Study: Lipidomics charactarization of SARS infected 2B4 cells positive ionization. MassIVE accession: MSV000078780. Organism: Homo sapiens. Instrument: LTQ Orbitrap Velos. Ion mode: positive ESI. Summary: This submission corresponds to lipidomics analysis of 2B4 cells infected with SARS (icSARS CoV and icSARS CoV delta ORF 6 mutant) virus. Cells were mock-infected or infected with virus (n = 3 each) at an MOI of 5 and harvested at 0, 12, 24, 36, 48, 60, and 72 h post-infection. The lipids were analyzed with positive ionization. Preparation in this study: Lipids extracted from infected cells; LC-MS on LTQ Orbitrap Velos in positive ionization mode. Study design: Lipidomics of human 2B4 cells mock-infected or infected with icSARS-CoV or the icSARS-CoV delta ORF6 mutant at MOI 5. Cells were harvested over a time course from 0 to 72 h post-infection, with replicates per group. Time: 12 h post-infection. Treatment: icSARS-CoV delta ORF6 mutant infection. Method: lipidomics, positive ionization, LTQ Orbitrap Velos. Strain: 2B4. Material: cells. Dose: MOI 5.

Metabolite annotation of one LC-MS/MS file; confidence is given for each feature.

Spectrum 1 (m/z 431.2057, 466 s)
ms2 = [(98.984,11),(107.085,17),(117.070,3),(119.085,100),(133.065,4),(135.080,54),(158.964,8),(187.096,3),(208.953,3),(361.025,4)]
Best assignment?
Ion formula C24H31O7+; adduct and structure open. (p = 0.98).
Assigned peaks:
- 135.080: C9H11O+
- 133.065: C9H9O+
- 119.085: C9H11+
- 107.085: C8H11+

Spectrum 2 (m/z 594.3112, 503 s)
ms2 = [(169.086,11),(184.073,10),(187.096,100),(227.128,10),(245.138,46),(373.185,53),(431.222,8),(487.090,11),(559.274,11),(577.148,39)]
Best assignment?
Likely formula C27H44O13 ([M+NH4]+, ion C27H48NO13+). Likely class: Carboxylic acids and derivatives. (p = 0.98).
Assigned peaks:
- 559.274: C27H43O12+ (loss of H2O + NH3)
- 373.185: C18H29O8+
- 245.138: C12H21O5+
- 227.128: C12H19O4+
- 187.096: C9H15O4+
- 169.086: C9H13O3+

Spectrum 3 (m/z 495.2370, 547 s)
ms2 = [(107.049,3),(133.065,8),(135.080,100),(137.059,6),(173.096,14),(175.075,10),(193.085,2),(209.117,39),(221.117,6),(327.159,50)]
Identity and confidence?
Ion formula C29H35O7+; adduct and structure open. (p = 0.95).
Assigned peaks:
- 327.159: C20H23O4+ (loss of C9H12O3)
- 221.117: C13H17O3+
- 209.117: C12H17O3+
- 175.075: C11H11O2+
- 173.096: C12H13O+
- 137.059: C8H9O2+
- 135.080: C9H11O+
- 133.065: C9H9O+

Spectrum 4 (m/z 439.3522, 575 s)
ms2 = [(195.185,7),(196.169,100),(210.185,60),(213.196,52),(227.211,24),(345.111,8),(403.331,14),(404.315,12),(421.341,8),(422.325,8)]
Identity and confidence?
Ion formula C25H47N2O4+; adduct and structure open. (p = 0.94).
Assigned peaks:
- 422.325: C25H44NO4+ (loss of NH3)
- 421.341: C25H45N2O3+ (loss of H2O)
- 404.315: C25H42NO3+ (loss of H2O + NH3)
- 403.331: C25H43N2O2+ (loss of 2 H2O)
- 227.211: C13H27N2O+
- 213.196: C12H25N2O+
- 210.185: C13H24NO+
- 196.169: C12H22NO+
- 195.185: C12H23N2+

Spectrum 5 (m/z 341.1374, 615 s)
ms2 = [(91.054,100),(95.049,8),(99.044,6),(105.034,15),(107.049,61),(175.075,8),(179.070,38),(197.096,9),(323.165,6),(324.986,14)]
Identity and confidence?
Likely formula C20H20O5 ([M+H]+, ion C20H21O5+). (p = 0.98).
Assigned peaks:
- 197.096: C14H13O+ (loss of C6H8O4)
- 179.070: C10H11O3+ (loss of C10H10O2)
- 175.075: C11H11O2+ (loss of C9H10O3)
- 107.049: C7H7O+
- 105.034: C7H5O+
- 99.044: C5H7O2+
- 95.049: C6H7O+
- 91.054: C7H7+

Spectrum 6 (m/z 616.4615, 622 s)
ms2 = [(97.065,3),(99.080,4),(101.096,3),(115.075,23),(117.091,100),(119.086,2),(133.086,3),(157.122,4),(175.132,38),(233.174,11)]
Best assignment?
[M+NH4]+ of C30H62O11: PPG (10), CC(O)COC(C)COC(C)COC(C)COC(C)COC(C)COC(C)COC(C)COC(C)COC(C)CO, or an isomer much like it. (p = 0.94).
Candidates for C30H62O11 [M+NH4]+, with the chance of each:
- PPG (10), CC(O)COC(C)COC(C)COC(C)COC(C)COC(C)COC(C)COC(C)COC(C)COC(C)CO 47%
- CC(O)COC(C)COC(C)COC(C)COC(C)COCC(C)OCC(C)OCC(C)OCC(C)OCC(C)O 10%
- something else 43%
Assigned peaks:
- 233.174: C12H25O4+
- 175.132: C9H19O3+
- 157.122: C9H17O2+
- 117.091: C6H13O2+
- 115.075: C6H11O2+

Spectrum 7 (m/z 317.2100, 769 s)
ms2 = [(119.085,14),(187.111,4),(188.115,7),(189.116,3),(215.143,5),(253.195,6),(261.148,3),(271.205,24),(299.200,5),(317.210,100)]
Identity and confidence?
Ion formula C20H29O3+; adduct and structure open. (p = 1.00).
Assigned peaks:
- 317.210: precursor
- 299.200: C20H27O2+ (loss of H2O)
- 271.205: C19H27O+ (loss of CH2O2)
- 261.148: C16H21O3+ (loss of C4H8)
- 253.195: C19H25+ (loss of CH2O2 + H2O)
- 215.143: C15H19O+ (loss of C5H10O2)
- 187.111: C13H15O+ (loss of C7H14O2)
- 119.085: C9H11+ (loss of C11H18O3)

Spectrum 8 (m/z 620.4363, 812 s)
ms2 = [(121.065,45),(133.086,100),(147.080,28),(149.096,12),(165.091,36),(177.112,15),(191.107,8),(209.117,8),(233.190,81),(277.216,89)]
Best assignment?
Likely formula C32H58O10 ([M+NH4]+, ion C32H62NO10+). Likely class: Benzene and substituted derivatives. (p = 0.98).
Candidates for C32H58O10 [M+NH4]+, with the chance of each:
- Igepal CA, CC(C)(C)CC(C)(C)c1ccc(OCCOCCOCCOCCOCCOCCOCCOCCOCCO)cc1 44%
- CCCCCCCCc1ccc(OCCOCCOCCOCCOCCOCCOCCOCCOCCO)cc1 14%
- something else 42%
Assigned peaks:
- 277.216: C18H29O2+
- 233.190: C16H25O+
- 209.117: C12H17O3+
- 191.107: C12H15O2+
- 177.112: C8H17O4+
- 165.091: C10H13O2+
- 149.096: C10H13O+
- 147.080: C10H11O+
- 133.086: C6H13O3+
- 121.065: C8H9O+

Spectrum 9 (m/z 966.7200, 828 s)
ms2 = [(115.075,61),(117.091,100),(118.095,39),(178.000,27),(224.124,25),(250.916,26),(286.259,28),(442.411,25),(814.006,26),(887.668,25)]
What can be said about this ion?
Not annotated.

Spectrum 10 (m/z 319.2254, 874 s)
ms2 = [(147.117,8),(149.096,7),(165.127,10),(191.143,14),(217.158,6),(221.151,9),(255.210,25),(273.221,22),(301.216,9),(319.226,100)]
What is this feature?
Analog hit: 7-hydroxy-1,4a-dimethyl-9-oxo-7-propan-2-yl-2,3,4,4b,5,6,10,10a-octahydrophenanthrene-1-carboxylic acid | CC(C)C1(O)C=C2C(=O)CC3C(C)(C(=O)O)CCCC3(C)C2CC1 | [M+H-H2O]+ | delta +2.0157 | +H2. Ion formula C20H31O3+. Suggests two more hydrogens (a reduced form). Treat the relationship as a lead only.
Assigned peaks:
- 319.226: precursor
- 301.216: C20H29O2+ (loss of H2O)
- 273.221: C19H29O+ (loss of CH2O2)
- 255.210: C19H27+ (loss of CH2O2 + H2O)
- 217.158: C15H21O+ (loss of C5H10O2)
- 191.143: C13H19O+ (loss of C7H12O2)
- 165.127: C11H17O+ (loss of C9H14O2)
- 149.096: C10H13O+ (loss of C10H18O2)
- 147.117: C11H15+ (loss of C9H16O3)

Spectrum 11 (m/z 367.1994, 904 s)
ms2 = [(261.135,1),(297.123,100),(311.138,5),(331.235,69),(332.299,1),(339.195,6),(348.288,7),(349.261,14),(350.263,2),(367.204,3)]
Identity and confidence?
No confident match or formula.

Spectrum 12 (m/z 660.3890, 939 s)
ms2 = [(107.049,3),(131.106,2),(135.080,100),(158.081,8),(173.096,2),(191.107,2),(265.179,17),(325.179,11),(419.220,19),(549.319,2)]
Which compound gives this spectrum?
Likely formula C40H50O7 ([M+NH4]+, ion C40H54NO7+). Likely class: Benzene and substituted derivatives. (p = 0.99).
Candidates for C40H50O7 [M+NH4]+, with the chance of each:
- CCCCOCC(O)COc1ccc(C(C)(C)c2ccc(OCC(O)COc3ccc(C(C)(C)c4ccc(O)cc4)cc3)cc2)cc1 (in silico) 17%
- CC(C)COCC(O)COc1ccc(C(C)(C)c2ccc(OCC(O)COc3ccc(C(C)(C)c4ccc(O)cc4)cc3)cc2)cc1 (in silico) 3%
- something else 80%
Assigned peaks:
- 419.220: C27H31O4+
- 325.179: C21H25O3+
- 265.179: C16H25O3+
- 158.081: C7H12NO3+
- 135.080: C9H11O+
